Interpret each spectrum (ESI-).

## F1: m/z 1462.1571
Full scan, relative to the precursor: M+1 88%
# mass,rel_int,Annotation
281.2485,100.0,C18H33O2-
282.2519,5.9,
448.3191,3.8,
466.3297,9.3,C23H49NO6P-
730.5751,39.6,
731.5800,5.0,
Assignment: Ion formula C82H163N2O14P2-; adduct and structure open. This ion alone may not settle the call. Estimated probability 0.98. RT 16.8 min. Collision energy 30.

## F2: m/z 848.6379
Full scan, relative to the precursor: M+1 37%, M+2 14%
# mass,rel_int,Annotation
168.0438,3.2,
255.2342,8.2,
269.2477,4.4,C17H33O2-
283.2644,100.0,C18H35O2-
284.2713,5.2,
297.2820,3.8,
311.2966,8.2,
508.3419,3.7,
774.6047,22.5,
Assignment: Head-group and chain ions give phosphatidylcholine: PC 18:0_18:0, C44H88NO8P, [M+CH3COO]-. Branching and the place of the chain on the backbone are not determined. RT 16.8 min. Collision energy 30.

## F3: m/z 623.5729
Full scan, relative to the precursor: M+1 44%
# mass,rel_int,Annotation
297.2899,7.5,
325.3223,6.5,C20H41N2O-
563.5522,100.0,C36H71N2O2- (C2H4O2 lost)
564.5562,15.3,
Assignment: Ion C38H75N2O4-, likely [M+CH3COO]- of C36H72N2O2; structure open. Estimated probability 0.97. RT 16.7 min. Collision energy 30.
Structure candidates for C36H72N2O2 [M+CH3COO]-, most likely first: N-[2-(hexadecanoylamino)ethyl]octadecanamide, CCCCCCCCCCCCCCCCCC(=O)NCCNC(=O)CCCCCCCCCCCCCCC, p=12%; not listed, p=88%

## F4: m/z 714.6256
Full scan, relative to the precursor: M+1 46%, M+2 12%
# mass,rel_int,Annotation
253.2175,3.1,
323.3314,3.3,
368.3545,3.7,
369.3372,15.8,C23H45O3-
412.3795,10.0,C25H50NO3-
424.3796,7.5,C26H50NO3-
654.6043,100.0,C40H80NO5- (C2H4O2 lost)
655.6082,15.4,
Assignment: Ion C42H84NO7-, likely [M+CH3COO]- of C40H81NO5; structure open. Class: Sphingolipids. Estimated probability 0.99. RT 17.3 min. Collision energy 30.

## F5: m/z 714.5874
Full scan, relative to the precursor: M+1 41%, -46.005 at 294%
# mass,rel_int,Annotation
89.0243,24.0,C3H5O3-
91.0034,67.9,C2H3O4-
121.0292,100.0,C7H5O2-
380.3489,11.4,
446.5054,9.4,
622.5781,20.8,C39H76NO4- (C2H4O4 lost)
642.3817,10.7,
Assignment: Ion formula C41H80NO8-; adduct and structure open. This ion alone may not settle the call. Estimated probability 0.97. RT 17.2 min. Collision energy 30.

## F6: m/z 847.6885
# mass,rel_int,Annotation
141.0172,5.1,
168.0430,23.4,C4H11NO4P-
773.6525,100.0,C44H90N2O6P- (C3H6O2 lost)
774.6498,13.2,
Assignment: Lipid SM 40:0;O2 (C45H93N2O6P, [M+CH3COO]-); chains and positions are not fixed. Estimated probability 0.98. RT 17.2 min. Collision energy 30.

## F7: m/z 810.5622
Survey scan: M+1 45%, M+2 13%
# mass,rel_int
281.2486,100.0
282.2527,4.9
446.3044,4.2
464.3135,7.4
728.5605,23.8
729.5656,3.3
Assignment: Unassigned. RT 16.5 min. Collision energy 30.

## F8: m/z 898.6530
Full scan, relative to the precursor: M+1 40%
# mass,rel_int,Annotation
109.1265,5.9,
255.2337,14.4,C16H31O2-
281.2492,17.9,C18H33O2-
305.2487,100.0,C20H33O2-
306.2529,9.1,
311.2966,36.6,
395.8137,5.7,
536.3701,6.0,
618.7563,6.0,
824.6190,18.8,C47H87NO8P- (C3H6O2 lost)
Assignment: PC 20:0_20:3, C48H90NO8P, [M+CH3COO]-; phosphatidylcholine by its class-specific fragments. Double-bond positions are not determined. RT 16.3 min. Collision energy 30.

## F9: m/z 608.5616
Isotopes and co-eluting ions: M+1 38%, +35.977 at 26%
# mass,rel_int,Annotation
254.2486,8.3,C16H32NO-
295.3008,11.3,C20H39O-
323.2959,4.2,C21H39O2-
340.3224,4.0,C21H42NO2-
341.3056,6.5,C21H41O3-
366.3375,14.1,C23H44NO2-
382.3325,6.1,C23H44NO3-
560.5423,10.6,C37H70NO2- (CH4O2 lost)
590.5516,4.6,C38H72NO3- (H2O lost)
608.5625,100.0,C38H74NO4- precursor
Assignment: Ion formula C38H74NO4-; adduct and structure open. Estimated probability 1.00. RT 16.5 min. Collision energy 30.

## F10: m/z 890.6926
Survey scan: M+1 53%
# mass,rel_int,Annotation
101.0243,35.3,C4H5O3-
113.0242,18.8,C5H5O3-
119.0349,39.6,C4H7O4-
179.0558,15.9,C6H11O6-
383.3522,10.3,C24H47O3-
438.3949,100.0,C27H52NO3-
439.3972,9.3,
668.6216,18.0,C41H82NO5-
830.6743,61.6,C47H92NO10- (C2H4O2 lost)
831.6816,11.3,
Assignment: Ion C49H96NO12-, likely [M+CH3COO]- of C47H93NO10; structure open. Estimated probability 0.98. RT 16.9 min. Collision energy 30.

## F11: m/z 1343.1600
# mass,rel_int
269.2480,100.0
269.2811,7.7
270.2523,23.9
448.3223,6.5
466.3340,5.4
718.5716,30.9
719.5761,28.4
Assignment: Unknown. RT 17.2 min. Collision energy 30.

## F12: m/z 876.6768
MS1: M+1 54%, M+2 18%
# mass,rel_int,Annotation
101.0244,36.0,C4H5O3-
113.0245,21.7,C5H5O3-
119.0348,30.6,C4H7O4-
179.0568,11.0,C6H11O6-
369.3390,11.0,C26H43N-•
424.3796,100.0,C26H50NO3-
425.3806,9.8,
654.6075,17.6,
816.6603,49.7,
817.6544,8.4,
Assignment: Ion C48H94NO12-, likely [M+CH3COO]- of C46H91NO10; structure open. Estimated probability 0.97. RT 16.3 min. Collision energy 30.

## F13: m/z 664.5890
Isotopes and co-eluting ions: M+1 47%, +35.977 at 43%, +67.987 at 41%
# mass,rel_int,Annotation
73.8837,6.7,
223.2072,9.2,C15H27O-
249.2222,13.2,C17H29O-
272.7040,7.0,
336.3289,8.4,
362.3441,25.7,
574.5610,9.0,
604.5675,100.0,C39H74NO3- (C2H4O2 lost)
605.5696,8.6,
Assignment: Ion C41H78NO5-, likely [M+CH3COO]- of C39H75NO3; structure open. Class: Sphingolipids. Estimated probability 0.95. RT 16.7 min. Collision energy 30.

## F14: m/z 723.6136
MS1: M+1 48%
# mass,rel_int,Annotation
551.5414,7.7,C36H71O3-
663.5936,23.4,C42H79O5- (C2H4O2 lost)
664.5966,3.2,
681.6036,100.0,C42H81O6- (C2H2O lost)
682.6075,12.4,
723.6142,89.0,C44H83O7- precursor
Assignment: Ion formula C44H83O7-; adduct and structure open. Estimated probability 0.99. RT 17.2 min. Collision energy 30.

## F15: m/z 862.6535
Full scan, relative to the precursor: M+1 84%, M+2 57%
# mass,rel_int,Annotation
131.0246,8.3,
168.0436,9.2,C4H11NO4P-
239.0938,26.0,
241.2171,13.8,C15H29O2-
269.2484,100.0,C17H33O2-
283.2648,22.1,C18H35O2-
297.2805,18.2,C19H37O2-
311.2960,63.7,C20H39O2-
339.3300,11.2,
788.6243,42.2,
Assignment: Ion C47H93NO10P-, likely [M+CH3COO]- of C45H90NO8P; structure open. Estimated probability 0.76. RT 17.2 min. Collision energy 30.

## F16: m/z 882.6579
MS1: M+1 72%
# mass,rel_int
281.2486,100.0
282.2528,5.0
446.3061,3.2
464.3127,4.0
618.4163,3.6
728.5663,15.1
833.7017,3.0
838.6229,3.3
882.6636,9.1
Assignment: Unknown. RT 17.0 min. Collision energy 30.

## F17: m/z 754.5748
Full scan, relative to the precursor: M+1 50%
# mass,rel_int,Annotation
307.2642,100.0,C20H35O2-
308.2677,5.5,
446.3038,4.4,C23H45NO5P-
464.3146,9.1,C23H47NO6P-
754.5760,9.6,C43H81NO7P- precursor
Assignment: Lipid PE O-38:3 (C43H82NO7P, [M-H]-); chains and positions are not fixed. Estimated probability 0.99. RT 16.8 min. Collision energy 30.

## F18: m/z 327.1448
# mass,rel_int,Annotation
59.0139,100.0,C2H3O2-
113.0607,40.4,C6H9O2-
202.1572,32.4,
Assignment: Ion formula C16H23O7-; adduct and structure open. Estimated probability 0.92. RT 16.8 min. Collision energy 30.

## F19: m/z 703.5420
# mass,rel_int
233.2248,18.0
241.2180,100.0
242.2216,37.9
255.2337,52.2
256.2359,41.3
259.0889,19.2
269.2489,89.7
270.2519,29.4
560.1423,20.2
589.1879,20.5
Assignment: Unknown. RT 16.3 min. Collision energy 30.

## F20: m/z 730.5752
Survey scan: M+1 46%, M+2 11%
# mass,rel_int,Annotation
281.2487,100.0,C18H33O2-
282.2518,6.4,
448.3195,4.0,
466.3303,9.0,C23H49NO6P-
730.5758,14.5,C41H81NO7P- precursor
Assignment: Ion C41H81NO7P-, likely [M-H]- of C41H82NO7P; structure open. Estimated probability 0.99. RT 16.9 min. Collision energy 30.

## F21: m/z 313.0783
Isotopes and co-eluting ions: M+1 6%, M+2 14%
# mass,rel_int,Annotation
59.0138,3.1,
74.9909,4.6,C2H3OS-
91.0219,100.0,C3H7OS-
297.0465,5.7,C10H17O6S2- (CH4 lost)
Assignment: Level 4: C11H22O6S2 | [M-H]-. RT 16.6 min. Collision energy 30.

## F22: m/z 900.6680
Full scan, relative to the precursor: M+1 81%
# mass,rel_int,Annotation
279.2331,100.0,C18H31O2-
279.2687,5.9,C19H35O-
280.2363,7.8,
281.2493,5.5,C18H33O2-
295.2656,20.6,
323.2942,20.0,
339.3262,36.9,C22H43O2-
564.4011,5.0,
826.6351,30.3,C47H89NO8P- (C3H6O2 lost)
827.6424,8.3,
Assignment: phosphatidylcholine; PC 40:2; C48H92NO8P; [M+CH3COO]-. Only the total of carbons and double bonds is known. RT 17.2 min. Collision energy 30.

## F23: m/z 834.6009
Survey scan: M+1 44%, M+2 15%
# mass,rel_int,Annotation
140.0114,10.4,C2H7NO4P-
168.0440,14.6,C4H11NO4P-
257.2293,15.2,
281.2485,11.8,C18H33O2-
301.2177,100.0,C20H29O2-
302.2225,9.9,
353.3421,57.0,C23H45O2-
550.3875,8.3,C28H57NO7P-
Assignment: Fragments are those of a phosphatidylethanolamine. Mass fits PE 20:5_23:0, C48H86NO8P, as [M-H]-. RT 17.1 min. Collision energy 30.

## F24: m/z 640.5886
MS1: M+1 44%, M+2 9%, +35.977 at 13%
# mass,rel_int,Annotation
241.2172,5.8,C15H29O2-
253.2172,7.0,C16H29O2-
270.2439,3.6,C16H32NO2-
309.3163,10.2,C21H41O-
354.3376,6.5,C22H44NO2-
355.3216,29.1,C22H43O3-
380.3530,3.3,C24H46NO2-
398.3639,19.3,C24H48NO3-
410.3639,15.2,C25H48NO3-
640.5887,100.0,C39H78NO5- precursor
Assignment: Ion formula C39H78NO5-; adduct and structure open. Class: Sphingolipids. Estimated probability 1.00. RT 16.7 min. Collision energy 30.

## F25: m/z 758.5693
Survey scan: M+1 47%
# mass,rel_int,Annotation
140.0117,4.7,C2H7NO4P-
196.0380,3.3,
267.2330,100.0,C17H31O2-
268.2363,5.4,
283.2642,13.7,C18H35O2-
295.2642,39.4,C19H35O2-
311.2956,33.5,C20H39O2-
508.3408,3.9,
758.5710,16.3,C42H81NO8P- precursor
Assignment: Fragments are those of a phosphatidylethanolamine. Mass fits PE 37:1, C42H82NO8P, as [M-H]-. Sum composition; the individual chains are not resolved. RT 16.8 min. Collision energy 30.

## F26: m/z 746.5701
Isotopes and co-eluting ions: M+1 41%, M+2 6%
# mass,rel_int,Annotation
140.0121,10.8,C2H7NO4P-
241.2172,100.0,C15H29O2-
241.2458,6.2,
242.2199,6.2,
255.2340,11.8,
269.2485,77.7,C17H33O2-
270.2558,4.8,
297.2805,33.2,C19H37O2-
325.3105,33.1,C21H41O2-
326.3160,6.2,
Assignment: [M-H]- of PE 36:0, C41H82NO8P (rule-based lipid annotation). Sum composition; the individual chains are not resolved. RT 16.9 min. Collision energy 30.

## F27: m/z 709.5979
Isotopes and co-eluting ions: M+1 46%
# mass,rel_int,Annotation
537.5264,7.6,C35H69O3-
649.5766,20.0,C41H77O5- (C2H4O2 lost)
650.5797,3.8,
667.5886,100.0,C41H79O6- (C2H2O lost)
668.5943,12.2,
709.5985,84.0,C43H81O7- precursor
Assignment: Ion formula C43H81O7-; adduct and structure open. Estimated probability 0.98. RT 16.7 min. Collision energy 30.

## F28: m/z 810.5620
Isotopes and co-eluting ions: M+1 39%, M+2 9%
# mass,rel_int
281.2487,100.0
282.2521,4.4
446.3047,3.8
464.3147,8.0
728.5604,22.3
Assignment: Unknown. RT 16.7 min. Collision energy 30.

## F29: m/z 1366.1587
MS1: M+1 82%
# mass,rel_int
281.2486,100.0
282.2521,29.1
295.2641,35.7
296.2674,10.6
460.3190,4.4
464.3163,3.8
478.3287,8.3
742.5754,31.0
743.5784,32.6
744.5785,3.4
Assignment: Unassigned. RT 17.2 min. Collision energy 30.

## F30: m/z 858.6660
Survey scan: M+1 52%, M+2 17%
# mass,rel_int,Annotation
101.0243,49.4,C4H5O3-
113.0243,22.7,C5H5O3-
119.0349,38.8,C4H7O4-
179.0560,13.6,C6H11O6-
281.2485,21.1,C18H33O2-
618.5829,82.0,C40H76NO3-
619.5853,12.9,
636.5937,43.1,C40H78NO4-
798.6464,100.0,C46H88NO9- (C2H4O2 lost)
799.6495,20.0,
Assignment: Ion C48H92NO11-, likely [M+CH3COO]- of C46H89NO9; structure open. Class: Fatty Acyls. Estimated probability 0.99. RT 16.8 min. Collision energy 30.

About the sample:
MS platform: Thermo Orbitrap ID-X Tribrid
Run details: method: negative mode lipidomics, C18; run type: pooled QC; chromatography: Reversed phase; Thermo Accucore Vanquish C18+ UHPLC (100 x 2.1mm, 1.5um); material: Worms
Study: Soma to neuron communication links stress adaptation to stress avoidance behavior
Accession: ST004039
